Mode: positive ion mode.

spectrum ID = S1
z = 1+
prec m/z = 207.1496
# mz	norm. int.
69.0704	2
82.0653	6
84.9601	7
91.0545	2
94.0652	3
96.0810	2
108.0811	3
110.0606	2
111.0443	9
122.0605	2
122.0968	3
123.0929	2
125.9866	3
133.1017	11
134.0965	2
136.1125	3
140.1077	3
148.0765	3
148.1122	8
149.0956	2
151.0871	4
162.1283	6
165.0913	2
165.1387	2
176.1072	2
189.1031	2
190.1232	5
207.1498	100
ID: Composition C12H19N2O+; not identified further. Eluted at 3.6 min.
Fragment ions: 207.1498 = precursor; 190.1232 = C12H16NO+ (loss of NH3); 176.1072 = C11H14NO+ (loss of CH5N); 165.1387 = C10H17N2+ (loss of C2H2O); 162.1283 = C11H16N+ (loss of CH3NO); 151.0871 = C8H11N2O+ (loss of C4H8); 149.0956 = C10H13O+ (loss of C2H6N2); 148.1122 = C10H14N+ (loss of C2H5NO); 148.0765 = C9H10NO+ (loss of C3H9N); 140.1077 = C8H14NO+ (loss of C4H5N); 136.1125 = C9H14N+ (loss of C3H5NO); 134.0965 = C9H12N+ (loss of C3H7NO); 133.1017 = C10H13+ (loss of C2H6N2O); 123.0929 = C7H11N2+ (loss of C5H8O); 122.0968 = C8H12N+ (loss of C4H7NO); 122.0605 = C7H8NO+ (loss of C5H11N); 110.0606 = C6H8NO+ (loss of C6H11N); 108.0811 = C7H10N+ (loss of C5H9NO); 96.0810 = C6H10N+ (loss of C6H9NO); 94.0652 = C6H8N+ (loss of C6H11NO); 91.0545 = C7H7+ (loss of C5H12N2O); 82.0653 = C5H8N+ (loss of C7H11NO); 69.0704 = C5H9+ (loss of C7H10N2O)

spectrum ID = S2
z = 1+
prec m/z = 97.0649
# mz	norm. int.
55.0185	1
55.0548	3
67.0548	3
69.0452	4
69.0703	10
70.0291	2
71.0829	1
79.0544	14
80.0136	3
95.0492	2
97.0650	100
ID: Composition C6H9O+; not identified further. Eluted at 3.7 min.
Fragment ions: 97.0650 = precursor; 79.0544 = C6H7+ (loss of H2O); 69.0703 = C5H9+ (loss of CO); 67.0548 = C5H7+ (loss of CH2O); 55.0548 = C4H7+ (loss of C2H2O); 55.0185 = C3H3O+ (loss of C3H6)

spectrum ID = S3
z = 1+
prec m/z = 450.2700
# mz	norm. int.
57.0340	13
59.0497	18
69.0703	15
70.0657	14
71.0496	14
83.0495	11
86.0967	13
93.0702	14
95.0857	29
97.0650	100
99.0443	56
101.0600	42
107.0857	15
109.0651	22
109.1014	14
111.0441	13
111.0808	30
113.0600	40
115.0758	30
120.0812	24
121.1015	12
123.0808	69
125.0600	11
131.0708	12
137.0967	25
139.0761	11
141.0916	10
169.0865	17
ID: Composition C21H40NO9+; not identified further. Eluted at 3.7 min.
Fragment ions: 169.0865 = C9H13O3+; 141.0916 = C8H13O2+; 139.0761 = C8H11O2+; 137.0967 = C9H13O+; 131.0708 = C6H11O3+; 125.0600 = C7H9O2+; 123.0808 = C8H11O+; 121.1015 = C9H13+; 115.0758 = C6H11O2+; 113.0600 = C6H9O2+; 111.0808 = C7H11O+; 111.0441 = C6H7O2+; 109.1014 = C8H13+; 109.0651 = C7H9O+; 107.0857 = C8H11+; 101.0600 = C5H9O2+; 99.0443 = C5H7O2+; 97.0650 = C6H9O+; 95.0857 = C7H11+; 93.0702 = C7H9+; 83.0495 = C5H7O+; 71.0496 = C4H7O+; 69.0703 = C5H9+; 59.0497 = C3H7O+; 57.0340 = C3H5O+

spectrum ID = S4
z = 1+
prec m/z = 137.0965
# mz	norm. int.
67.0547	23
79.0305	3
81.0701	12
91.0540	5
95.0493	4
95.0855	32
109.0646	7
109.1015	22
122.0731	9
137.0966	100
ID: Composition C9H13O+; not identified further. Eluted at 3.7 min.
Fragment ions: 137.0966 = precursor; 122.0731 = C8H10O+•; 109.1015 = C8H13+ (loss of CO); 109.0646 = C7H9O+ (loss of C2H4); 95.0855 = C7H11+ (loss of C2H2O); 95.0493 = C6H7O+ (loss of C3H6); 91.0540 = C7H7+ (loss of C2H6O); 81.0701 = C6H9+ (loss of C3H4O); 67.0547 = C5H7+ (loss of C4H6O)
Candidates for C9H12O [M+H]+, with the chance of each: 4-Ethyl-2-methylphenol, CCc1ccc(O)c(C)c1, p=0.05; 2-Ethyl-6-methylphenol, CCc1cccc(C)c1O, p=0.04; Cc1ccc(C(C)O)cc1, p=0.04; 2-Ethyl-4-methylphenol, CCc1cc(C)ccc1O, p=0.03; other, p=0.84

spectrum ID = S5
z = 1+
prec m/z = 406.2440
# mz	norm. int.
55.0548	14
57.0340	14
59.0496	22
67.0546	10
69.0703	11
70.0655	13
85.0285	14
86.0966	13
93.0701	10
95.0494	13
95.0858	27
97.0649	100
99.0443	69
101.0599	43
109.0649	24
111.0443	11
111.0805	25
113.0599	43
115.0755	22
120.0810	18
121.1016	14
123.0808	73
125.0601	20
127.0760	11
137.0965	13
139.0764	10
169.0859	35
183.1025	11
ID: Composition C19H36NO8+; not identified further. Eluted at 3.7 min.
Fragment ions: 183.1025 = C10H15O3+; 169.0859 = C9H13O3+; 139.0764 = C8H11O2+; 137.0965 = C9H13O+; 127.0760 = C7H11O2+; 125.0601 = C7H9O2+; 123.0808 = C8H11O+; 121.1016 = C9H13+; 115.0755 = C6H11O2+; 113.0599 = C6H9O2+; 111.0805 = C7H11O+; 111.0443 = C6H7O2+; 109.0649 = C7H9O+; 101.0599 = C5H9O2+; 99.0443 = C5H7O2+; 97.0649 = C6H9O+; 95.0858 = C7H11+; 95.0494 = C6H7O+; 93.0701 = C7H9+; 85.0285 = C4H5O2+; 69.0703 = C5H9+; 67.0546 = C5H7+; 59.0496 = C3H7O+; 57.0340 = C3H5O+; 55.0548 = C4H7+

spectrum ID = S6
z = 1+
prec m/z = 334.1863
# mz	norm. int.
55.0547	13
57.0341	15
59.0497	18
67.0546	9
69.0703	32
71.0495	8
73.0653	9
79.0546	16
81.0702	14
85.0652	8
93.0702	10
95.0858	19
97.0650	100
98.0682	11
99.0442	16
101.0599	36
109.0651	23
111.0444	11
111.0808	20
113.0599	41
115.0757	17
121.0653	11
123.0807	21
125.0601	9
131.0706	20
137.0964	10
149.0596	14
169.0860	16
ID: C15H28NO7+; most likely C15H24O7 as [M+NH4]+. No structure assigned. Eluted at 3.7 min.
Fragment ions: 169.0860 = C9H13O3+ (loss of C6H15NO4); 149.0596 = C9H9O2+ (loss of C6H19NO5); 137.0964 = C9H13O+ (loss of C6H15NO6); 131.0706 = C6H11O3+; 125.0601 = C7H9O2+; 123.0807 = C8H11O+; 121.0653 = C8H9O+; 115.0757 = C6H11O2+; 113.0599 = C6H9O2+; 111.0808 = C7H11O+; 111.0444 = C6H7O2+; 109.0651 = C7H9O+; 101.0599 = C5H9O2+; 99.0442 = C5H7O2+; 97.0650 = C6H9O+; 95.0858 = C7H11+; 93.0702 = C7H9+; 85.0652 = C5H9O+; 81.0702 = C6H9+; 79.0546 = C6H7+; 73.0653 = C4H9O+; 71.0495 = C4H7O+; 69.0703 = C5H9+; 67.0546 = C5H7+; 59.0497 = C3H7O+; 57.0341 = C3H5O+; 55.0547 = C4H7+
Candidates for C15H24O7 [M+NH4]+, with the chance of each: CC1(C)OCC(C2OC(C)(C)OC2C2OC(C)(C)OC2=O)O1, p=0.11; other, p=0.89

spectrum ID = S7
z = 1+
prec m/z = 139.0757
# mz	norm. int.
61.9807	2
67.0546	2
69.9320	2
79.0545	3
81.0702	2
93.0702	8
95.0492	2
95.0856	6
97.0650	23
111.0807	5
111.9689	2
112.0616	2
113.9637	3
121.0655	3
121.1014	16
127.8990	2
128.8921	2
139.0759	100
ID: Composition C8H11O2+; not identified further. Eluted at 3.7 min.
Fragment ions: 139.0759 = precursor; 121.0655 = C8H9O+ (loss of H2O); 111.0807 = C7H11O+ (loss of CO); 97.0650 = C6H9O+ (loss of C2H2O); 95.0856 = C7H11+ (loss of CO2); 95.0492 = C6H7O+ (loss of C2H4O); 93.0702 = C7H9+ (loss of CH2O2); 81.0702 = C6H9+ (loss of C2H2O2); 79.0545 = C6H7+ (loss of C2H4O2); 67.0546 = C5H7+ (loss of C3H4O2)
Candidates for C8H10O2 [M+H]+, with the chance of each: 2-Acetyl-3,5-dimethylfuran, CC(=O)c1oc(C)cc1C, p=0.09; 3-Acetyl-2,5-dimethylfuran, CC(=O)c1cc(C)oc1C, p=0.07; 1-(4,5-dimethylfuran-2-yl)ethanone, CC(=O)c1cc(C)c(C)o1, p=0.04; [(E)-hex-2-en-4-ynyl] acetate, CC#CC=CCOC(C)=O, p=0.03; other, p=0.77

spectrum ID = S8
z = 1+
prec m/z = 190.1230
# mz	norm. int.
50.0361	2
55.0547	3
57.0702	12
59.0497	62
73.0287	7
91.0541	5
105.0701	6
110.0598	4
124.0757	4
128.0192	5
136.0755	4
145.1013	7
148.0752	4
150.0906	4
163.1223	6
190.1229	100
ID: Composition C12H16NO+; not identified further. Eluted at 3.8 min.
Fragment ions: 190.1229 = precursor; 148.0752 = C9H10NO+ (loss of C3H6); 145.1013 = C11H13+ (loss of CH3NO); 136.0755 = C8H10NO+ (loss of C4H6); 124.0757 = C7H10NO+ (loss of C5H6); 110.0598 = C6H8NO+ (loss of C6H8); 105.0701 = C8H9+ (loss of C4H7NO); 91.0541 = C7H7+ (loss of C5H9NO); 59.0497 = C3H7O+ (loss of C9H9N); 57.0702 = C4H9+ (loss of C8H7NO); 55.0547 = C4H7+ (loss of C8H9NO)

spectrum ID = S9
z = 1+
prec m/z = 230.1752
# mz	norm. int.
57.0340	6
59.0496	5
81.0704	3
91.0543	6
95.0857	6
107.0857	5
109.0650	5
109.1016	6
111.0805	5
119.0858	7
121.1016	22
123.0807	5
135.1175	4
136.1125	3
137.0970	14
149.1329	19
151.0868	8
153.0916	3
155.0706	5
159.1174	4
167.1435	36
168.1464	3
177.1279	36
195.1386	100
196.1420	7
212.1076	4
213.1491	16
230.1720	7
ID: C12H24NO3+; most likely C12H20O3 as [M+NH4]+. No structure assigned. Likely class: Lactones. Eluted at 3.8 min.
Fragment ions: 213.1491 = C12H21O3+ (loss of NH3); 195.1386 = C12H19O2+ (loss of H2O + NH3); 177.1279 = C12H17O+ (loss of 2 H2O + NH3); 167.1435 = C11H19O+ (loss of CH5NO2); 159.1174 = C12H15+ (loss of H9NO3); 149.1329 = C11H17+ (loss of CH7NO3); 137.0970 = C9H13O+ (loss of C3H11NO2); 135.1175 = C10H15+ (loss of C2H9NO3); 123.0807 = C8H11O+ (loss of C4H13NO2); 121.1016 = C9H13+ (loss of C3H11NO3); 119.0858 = C9H11+ (loss of C3H13NO3); 111.0805 = C7H11O+ (loss of C5H13NO2); 109.1016 = C8H13+ (loss of C4H11NO3); 109.0650 = C7H9O+ (loss of C5H15NO2); 107.0857 = C8H11+ (loss of C4H13NO3); 95.0857 = C7H11+ (loss of C5H13NO3); 91.0543 = C7H7+ (loss of C5H17NO3); 59.0496 = C3H7O+ (loss of C9H17NO2); 57.0340 = C3H5O+ (loss of C9H19NO2)

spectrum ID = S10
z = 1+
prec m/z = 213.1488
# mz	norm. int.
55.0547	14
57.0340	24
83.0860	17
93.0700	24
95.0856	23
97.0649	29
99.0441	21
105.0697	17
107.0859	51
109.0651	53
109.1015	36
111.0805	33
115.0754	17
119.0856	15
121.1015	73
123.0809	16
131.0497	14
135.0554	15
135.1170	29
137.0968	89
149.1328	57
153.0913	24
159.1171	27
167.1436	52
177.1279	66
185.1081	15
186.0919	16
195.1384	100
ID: Composition C12H21O3+; not identified further. May be an in-source fragment of S9. Eluted at 3.8 min.
Fragment ions: 195.1384 = C12H19O2+ (loss of H2O); 177.1279 = C12H17O+ (loss of 2 H2O); 167.1436 = C11H19O+ (loss of CH2O2); 159.1171 = C12H15+ (loss of 3 H2O); 153.0913 = C9H13O2+ (loss of C3H8O); 149.1328 = C11H17+ (loss of CH2O2 + H2O); 137.0968 = C9H13O+ (loss of C3H8O2); 135.1170 = C10H15+ (loss of C2H6O3); 123.0809 = C8H11O+ (loss of C4H10O2); 121.1015 = C9H13+ (loss of C3H8O3); 119.0856 = C9H11+ (loss of C3H10O3); 115.0754 = C6H11O2+ (loss of C6H10O); 111.0805 = C7H11O+ (loss of C5H10O2); 109.1015 = C8H13+ (loss of C4H8O3); 109.0651 = C7H9O+ (loss of C5H12O2); 107.0859 = C8H11+ (loss of C4H10O3); 105.0697 = C8H9+ (loss of C4H12O3); 99.0441 = C5H7O2+ (loss of C7H14O); 97.0649 = C6H9O+ (loss of C6H12O2); 95.0856 = C7H11+ (loss of C5H10O3); 93.0700 = C7H9+ (loss of C5H12O3); 83.0860 = C6H11+ (loss of C6H10O3); 57.0340 = C3H5O+ (loss of C9H16O2); 55.0547 = C4H7+ (loss of C8H14O3)

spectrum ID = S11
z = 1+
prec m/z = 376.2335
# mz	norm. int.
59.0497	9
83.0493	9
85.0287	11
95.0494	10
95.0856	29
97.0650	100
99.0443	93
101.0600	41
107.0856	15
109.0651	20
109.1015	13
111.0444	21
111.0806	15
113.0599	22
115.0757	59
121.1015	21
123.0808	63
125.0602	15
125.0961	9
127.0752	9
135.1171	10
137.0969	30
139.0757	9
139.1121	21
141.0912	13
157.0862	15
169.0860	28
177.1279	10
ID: Composition C18H34NO7+; not identified further. Eluted at 3.8 min.
Fragment ions: 177.1279 = C12H17O+ (loss of C6H17NO6); 169.0860 = C9H13O3+; 157.0862 = C8H13O3+; 141.0912 = C8H13O2+; 139.1121 = C9H15O+; 139.0757 = C8H11O2+; 137.0969 = C9H13O+; 135.1171 = C10H15+; 127.0752 = C7H11O2+; 125.0961 = C8H13O+; 125.0602 = C7H9O2+; 123.0808 = C8H11O+; 121.1015 = C9H13+; 115.0757 = C6H11O2+; 113.0599 = C6H9O2+; 111.0806 = C7H11O+; 111.0444 = C6H7O2+; 109.1015 = C8H13+; 109.0651 = C7H9O+; 107.0856 = C8H11+; 101.0600 = C5H9O2+; 99.0443 = C5H7O2+; 97.0650 = C6H9O+; 95.0856 = C7H11+; 95.0494 = C6H7O+; 85.0287 = C4H5O2+; 83.0493 = C5H7O+; 59.0497 = C3H7O+

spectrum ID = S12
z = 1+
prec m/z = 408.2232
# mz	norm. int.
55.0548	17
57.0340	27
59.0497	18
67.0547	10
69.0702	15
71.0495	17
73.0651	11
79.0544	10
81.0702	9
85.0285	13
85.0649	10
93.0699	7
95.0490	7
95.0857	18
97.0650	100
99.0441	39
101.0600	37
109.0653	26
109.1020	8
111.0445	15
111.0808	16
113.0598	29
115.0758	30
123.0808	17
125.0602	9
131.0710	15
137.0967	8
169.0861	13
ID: C18H34NO9+; most likely C18H30O9 as [M+NH4]+. No structure assigned. Eluted at 3.8 min.
Fragment ions: 169.0861 = C9H13O3+; 137.0967 = C9H13O+; 131.0710 = C6H11O3+; 125.0602 = C7H9O2+; 123.0808 = C8H11O+; 115.0758 = C6H11O2+; 113.0598 = C6H9O2+; 111.0808 = C7H11O+; 111.0445 = C6H7O2+; 109.1020 = C8H13+; 109.0653 = C7H9O+; 101.0600 = C5H9O2+; 99.0441 = C5H7O2+; 97.0650 = C6H9O+; 95.0857 = C7H11+; 95.0490 = C6H7O+; 93.0699 = C7H9+; 85.0649 = C5H9O+; 85.0285 = C4H5O2+; 81.0702 = C6H9+; 79.0544 = C6H7+; 73.0651 = C4H9O+; 71.0495 = C4H7O+; 69.0702 = C5H9+; 67.0547 = C5H7+; 59.0497 = C3H7O+; 57.0340 = C3H5O+; 55.0548 = C4H7+

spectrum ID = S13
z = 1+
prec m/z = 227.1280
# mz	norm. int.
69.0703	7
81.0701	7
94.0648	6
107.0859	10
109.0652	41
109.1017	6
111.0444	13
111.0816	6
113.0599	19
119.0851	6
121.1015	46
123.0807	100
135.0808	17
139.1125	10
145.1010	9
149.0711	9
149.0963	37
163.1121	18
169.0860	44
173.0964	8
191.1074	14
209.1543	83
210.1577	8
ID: C12H19O4+; most likely C12H18O4 as [M+H]+. No structure assigned. Eluted at 3.8 min.
Fragment ions: 191.1074 = C12H15O2+ (loss of 2 H2O); 173.0964 = C12H13O+ (loss of 3 H2O); 169.0860 = C9H13O3+ (loss of C3H6O); 163.1121 = C11H15O+ (loss of CH2O2 + H2O); 149.0963 = C10H13O+ (loss of C2H6O3); 145.1010 = C11H13+ (loss of CH6O4); 139.1125 = C9H15O+ (loss of C3H4O3); 135.0808 = C9H11O+ (loss of C3H8O3); 123.0807 = C8H11O+ (loss of C4H8O3); 121.1015 = C9H13+ (loss of C3H6O4); 119.0851 = C9H11+ (loss of C3H8O4); 113.0599 = C6H9O2+ (loss of C6H10O2); 111.0816 = C7H11O+ (loss of C5H8O3); 111.0444 = C6H7O2+ (loss of C6H12O2); 109.1017 = C8H13+ (loss of C4H6O4); 109.0652 = C7H9O+ (loss of C5H10O3); 107.0859 = C8H11+ (loss of C4H8O4); 81.0701 = C6H9+ (loss of C6H10O4); 69.0703 = C5H9+ (loss of C7H10O4)

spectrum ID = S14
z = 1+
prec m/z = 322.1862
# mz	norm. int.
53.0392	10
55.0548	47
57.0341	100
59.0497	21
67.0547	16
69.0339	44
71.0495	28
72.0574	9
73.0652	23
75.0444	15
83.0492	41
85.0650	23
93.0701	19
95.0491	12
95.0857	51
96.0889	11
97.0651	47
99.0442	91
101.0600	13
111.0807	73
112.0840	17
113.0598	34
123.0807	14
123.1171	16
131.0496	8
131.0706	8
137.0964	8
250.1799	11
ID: C14H28NO7+; most likely C14H24O7 as [M+NH4]+. No structure assigned. Eluted at 3.9 min.
Fragment ions: 137.0964 = C9H13O+ (loss of C5H15NO6); 131.0706 = C6H11O3+ (loss of C8H17NO4); 131.0496 = C9H7O+ (loss of C5H21NO6); 123.1171 = C9H15+ (loss of C5H13NO7); 123.0807 = C8H11O+ (loss of C6H17NO6); 113.0598 = C6H9O2+; 111.0807 = C7H11O+; 101.0600 = C5H9O2+; 99.0442 = C5H7O2+; 97.0651 = C6H9O+; 95.0857 = C7H11+; 95.0491 = C6H7O+; 93.0701 = C7H9+; 85.0650 = C5H9O+; 83.0492 = C5H7O+; 75.0444 = C3H7O2+; 73.0652 = C4H9O+; 71.0495 = C4H7O+; 69.0339 = C4H5O+; 67.0547 = C5H7+; 59.0497 = C3H7O+; 57.0341 = C3H5O+; 55.0548 = C4H7+; 53.0392 = C4H5+
Candidates for C14H24O7 [M+NH4]+, with the chance of each: OCC(COCC1CO1)(COCC1CO1)COCC1CO1, p=0.07; 1,2,4-tris(oxiran-2-ylmethoxy)pentan-3-ol, CC(OCC1CO1)C(O)C(COCC1CO1)OCC1CO1, p=0.03; other, p=0.90

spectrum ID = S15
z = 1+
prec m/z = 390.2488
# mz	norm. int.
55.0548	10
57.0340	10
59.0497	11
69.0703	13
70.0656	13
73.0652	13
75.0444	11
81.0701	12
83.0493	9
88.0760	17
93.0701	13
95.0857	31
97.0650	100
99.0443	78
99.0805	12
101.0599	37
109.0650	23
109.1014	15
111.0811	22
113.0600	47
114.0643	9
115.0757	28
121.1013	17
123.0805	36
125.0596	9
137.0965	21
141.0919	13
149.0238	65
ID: C19H36NO7+; most likely C19H32O7 as [M+NH4]+. No structure assigned. Eluted at 3.9 min.
Fragment ions: 149.0238 = C8H5O3+; 141.0919 = C8H13O2+; 137.0965 = C9H13O+; 125.0596 = C7H9O2+; 123.0805 = C8H11O+; 121.1013 = C9H13+; 115.0757 = C6H11O2+; 113.0600 = C6H9O2+; 111.0811 = C7H11O+; 109.1014 = C8H13+; 109.0650 = C7H9O+; 101.0599 = C5H9O2+; 99.0805 = C6H11O+; 99.0443 = C5H7O2+; 97.0650 = C6H9O+; 95.0857 = C7H11+; 93.0701 = C7H9+; 83.0493 = C5H7O+; 81.0701 = C6H9+; 75.0444 = C3H7O2+; 73.0652 = C4H9O+; 69.0703 = C5H9+; 59.0497 = C3H7O+; 57.0340 = C3H5O+; 55.0548 = C4H7+

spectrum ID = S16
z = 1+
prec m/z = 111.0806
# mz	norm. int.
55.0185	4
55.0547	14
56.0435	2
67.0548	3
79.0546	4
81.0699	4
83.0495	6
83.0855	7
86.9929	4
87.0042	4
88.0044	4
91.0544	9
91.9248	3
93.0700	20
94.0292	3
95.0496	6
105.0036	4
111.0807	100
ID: Composition C7H11O+; not identified further. Eluted at 3.9 min.
Fragment ions: 111.0807 = precursor; 95.0496 = C6H7O+ (loss of CH4); 93.0700 = C7H9+ (loss of H2O); 83.0855 = C6H11+ (loss of CO); 83.0495 = C5H7O+ (loss of C2H4); 81.0699 = C6H9+ (loss of CH2O); 79.0546 = C6H7+ (loss of CH4O); 67.0548 = C5H7+ (loss of C2H4O); 55.0547 = C4H7+ (loss of C3H4O); 55.0185 = C3H3O+ (loss of C4H8)

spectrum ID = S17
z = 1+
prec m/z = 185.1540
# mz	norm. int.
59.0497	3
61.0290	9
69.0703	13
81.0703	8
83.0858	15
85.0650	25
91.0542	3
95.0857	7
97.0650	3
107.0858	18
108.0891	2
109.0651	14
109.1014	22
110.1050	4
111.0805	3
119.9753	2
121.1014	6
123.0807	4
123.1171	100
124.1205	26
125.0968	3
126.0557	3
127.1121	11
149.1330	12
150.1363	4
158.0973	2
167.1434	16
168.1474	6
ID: C11H21O2+; most likely C11H20O2 as [M+H]+. No structure assigned. Eluted at 3.9 min.
Fragment ions: 167.1434 = C11H19O+ (loss of H2O); 149.1330 = C11H17+ (loss of 2 H2O); 127.1121 = C8H15O+ (loss of C3H6O); 123.1171 = C9H15+ (loss of C2H6O2); 123.0807 = C8H11O+ (loss of C3H10O); 121.1014 = C9H13+ (loss of C2H8O2); 109.1014 = C8H13+ (loss of C3H8O2); 107.0858 = C8H11+ (loss of C3H10O2); 95.0857 = C7H11+ (loss of C4H10O2); 85.0650 = C5H9O+ (loss of C6H12O); 83.0858 = C6H11+ (loss of C5H10O2); 81.0703 = C6H9+ (loss of C5H12O2); 69.0703 = C5H9+ (loss of C6H12O2); 61.0290 = C2H5O2+ (loss of C9H16)

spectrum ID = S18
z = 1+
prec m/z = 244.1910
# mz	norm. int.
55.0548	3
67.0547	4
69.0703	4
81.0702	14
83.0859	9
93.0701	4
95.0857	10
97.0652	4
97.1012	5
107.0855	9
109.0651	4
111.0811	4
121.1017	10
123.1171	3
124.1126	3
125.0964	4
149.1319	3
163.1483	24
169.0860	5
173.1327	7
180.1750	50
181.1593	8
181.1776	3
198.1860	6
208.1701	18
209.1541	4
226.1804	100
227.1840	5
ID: C13H26NO3+; most likely C13H25NO3 as [M+H]+. No structure assigned. Likely class: Fatty Acyls. Eluted at 3.9 min.
Fragment ions: 226.1804 = C13H24NO2+ (loss of H2O); 208.1701 = C13H22NO+ (loss of 2 H2O); 198.1860 = C12H24NO+ (loss of CH2O2); 181.1593 = C12H21O+ (loss of CH5NO2); 180.1750 = C12H22N+ (loss of CH2O2 + H2O); 173.1327 = C13H17+ (loss of H9NO3); 163.1483 = C12H19+ (loss of CH7NO3); 121.1017 = C9H13+ (loss of C4H13NO3); 107.0855 = C8H11+ (loss of C5H15NO3); 97.1012 = C7H13+ (loss of C6H13NO3); 97.0652 = C6H9O+ (loss of C7H17NO2); 95.0857 = C7H11+ (loss of C6H15NO3); 83.0859 = C6H11+ (loss of C7H15NO3); 81.0702 = C6H9+ (loss of C7H17NO3); 69.0703 = C5H9+ (loss of C8H17NO3)
Candidates for C13H25NO3 [M+H]+, with the chance of each: 13-amino-13-oxotridecanoic acid, NC(=O)CCCCCCCCCCCC(=O)O (in silico), p=0.21; other, p=0.79

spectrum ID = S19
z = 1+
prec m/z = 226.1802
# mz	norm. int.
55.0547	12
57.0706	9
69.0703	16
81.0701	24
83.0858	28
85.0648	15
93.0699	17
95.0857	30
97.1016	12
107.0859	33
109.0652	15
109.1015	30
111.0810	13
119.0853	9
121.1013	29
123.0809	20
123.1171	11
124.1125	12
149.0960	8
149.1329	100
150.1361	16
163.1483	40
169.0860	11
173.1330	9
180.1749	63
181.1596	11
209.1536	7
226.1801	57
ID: Composition C13H24NO2+; not identified further. Eluted at 3.9 min.
Fragment ions: 226.1801 = precursor; 209.1536 = C13H21O2+ (loss of NH3); 181.1596 = C12H21O+ (loss of CH3NO); 180.1749 = C12H22N+ (loss of CH2O2); 173.1330 = C13H17+ (loss of 2 H2O + NH3); 163.1483 = C12H19+ (loss of CH5NO2); 149.1329 = C11H17+ (loss of C2H7NO2); 149.0960 = C10H13O+ (loss of C3H11NO); 124.1125 = C8H14N+ (loss of C5H10O2); 123.1171 = C9H15+ (loss of C4H9NO2); 123.0809 = C8H11O+ (loss of C5H13NO); 121.1013 = C9H13+ (loss of C4H11NO2); 119.0853 = C9H11+ (loss of C4H13NO2); 111.0810 = C7H11O+ (loss of C6H13NO); 109.1015 = C8H13+ (loss of C5H11NO2); 109.0652 = C7H9O+ (loss of C6H15NO); 107.0859 = C8H11+ (loss of C5H13NO2); 97.1016 = C7H13+ (loss of C6H11NO2); 95.0857 = C7H11+ (loss of C6H13NO2); 93.0699 = C7H9+ (loss of C6H15NO2); 85.0648 = C5H9O+ (loss of C8H15NO); 83.0858 = C6H11+ (loss of C7H13NO2); 81.0701 = C6H9+ (loss of C7H15NO2); 69.0703 = C5H9+ (loss of C8H15NO2); 57.0706 = C4H9+ (loss of C9H15NO2); 55.0547 = C4H7+ (loss of C9H17NO2)

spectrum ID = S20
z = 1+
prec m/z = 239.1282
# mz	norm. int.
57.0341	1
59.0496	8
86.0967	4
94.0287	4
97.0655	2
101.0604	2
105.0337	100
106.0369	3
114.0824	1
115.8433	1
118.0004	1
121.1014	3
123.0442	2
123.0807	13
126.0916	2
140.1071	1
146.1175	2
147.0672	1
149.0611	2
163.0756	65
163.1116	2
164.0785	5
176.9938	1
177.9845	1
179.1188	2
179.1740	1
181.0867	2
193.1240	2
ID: C13H19O4+; most likely C13H18O4 as [M+H]+. No structure assigned. Eluted at 4.0 min.
Fragment ions: 163.0756 = C10H11O2+ (loss of C3H8O2); 123.0807 = C8H11O+ (loss of C5H8O3); 105.0337 = C7H5O+ (loss of C6H14O3); 59.0496 = C3H7O+ (loss of C10H12O3)
Candidates for C13H18O4 [M+H]+, with the chance of each: 2-[2-(2-methoxyethoxy)ethoxy]-1-phenylethanone, COCCOCCOCC(=O)c1ccccc1, p=0.14; 1-(2-hydroxypropoxy)propan-2-yl benzoate, CC(O)COCC(C)OC(=O)c1ccccc1, p=0.09; other, p=0.77

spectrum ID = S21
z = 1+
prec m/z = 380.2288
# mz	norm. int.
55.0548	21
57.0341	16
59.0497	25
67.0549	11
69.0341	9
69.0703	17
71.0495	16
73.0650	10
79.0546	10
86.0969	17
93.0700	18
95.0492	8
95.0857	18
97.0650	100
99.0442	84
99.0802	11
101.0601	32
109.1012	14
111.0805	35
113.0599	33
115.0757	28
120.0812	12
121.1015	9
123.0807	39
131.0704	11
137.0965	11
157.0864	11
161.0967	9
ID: C17H34NO8+; most likely C17H30O8 as [M+NH4]+. No structure assigned. Eluted at 4.0 min.
Fragment ions: 161.0967 = C11H13O+; 157.0864 = C8H13O3+; 137.0965 = C9H13O+; 131.0704 = C6H11O3+; 123.0807 = C8H11O+; 121.1015 = C9H13+; 115.0757 = C6H11O2+; 113.0599 = C6H9O2+; 111.0805 = C7H11O+; 109.1012 = C8H13+; 101.0601 = C5H9O2+; 99.0802 = C6H11O+; 99.0442 = C5H7O2+; 97.0650 = C6H9O+; 95.0857 = C7H11+; 95.0492 = C6H7O+; 93.0700 = C7H9+; 79.0546 = C6H7+; 73.0650 = C4H9O+; 71.0495 = C4H7O+; 69.0703 = C5H9+; 69.0341 = C4H5O+; 67.0549 = C5H7+; 59.0497 = C3H7O+; 57.0341 = C3H5O+; 55.0548 = C4H7+

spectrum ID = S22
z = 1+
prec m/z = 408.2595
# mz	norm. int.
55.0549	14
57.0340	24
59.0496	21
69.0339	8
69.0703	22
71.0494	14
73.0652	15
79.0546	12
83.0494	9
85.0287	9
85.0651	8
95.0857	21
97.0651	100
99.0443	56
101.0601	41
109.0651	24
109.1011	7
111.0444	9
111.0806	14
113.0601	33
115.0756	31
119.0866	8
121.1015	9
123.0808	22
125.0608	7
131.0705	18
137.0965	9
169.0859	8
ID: C19H38NO8+; most likely C19H34O8 as [M+NH4]+. No structure assigned. Eluted at 4.0 min.
Fragment ions: 169.0859 = C9H13O3+; 137.0965 = C9H13O+; 131.0705 = C6H11O3+; 125.0608 = C7H9O2+; 123.0808 = C8H11O+; 121.1015 = C9H13+; 119.0866 = C9H11+; 115.0756 = C6H11O2+; 113.0601 = C6H9O2+; 111.0806 = C7H11O+; 111.0444 = C6H7O2+; 109.1011 = C8H13+; 109.0651 = C7H9O+; 101.0601 = C5H9O2+; 99.0443 = C5H7O2+; 97.0651 = C6H9O+; 95.0857 = C7H11+; 85.0651 = C5H9O+; 85.0287 = C4H5O2+; 83.0494 = C5H7O+; 79.0546 = C6H7+; 73.0652 = C4H9O+; 71.0494 = C4H7O+; 69.0703 = C5H9+; 69.0339 = C4H5O+; 59.0496 = C3H7O+; 57.0340 = C3H5O+; 55.0549 = C4H7+

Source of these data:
Organism: Homo sapiens
Acquired on: Q Exactive
Run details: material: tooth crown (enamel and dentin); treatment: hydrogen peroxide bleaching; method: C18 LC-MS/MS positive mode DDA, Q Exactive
Project: phase 3 300 human teeth samples
Keywords: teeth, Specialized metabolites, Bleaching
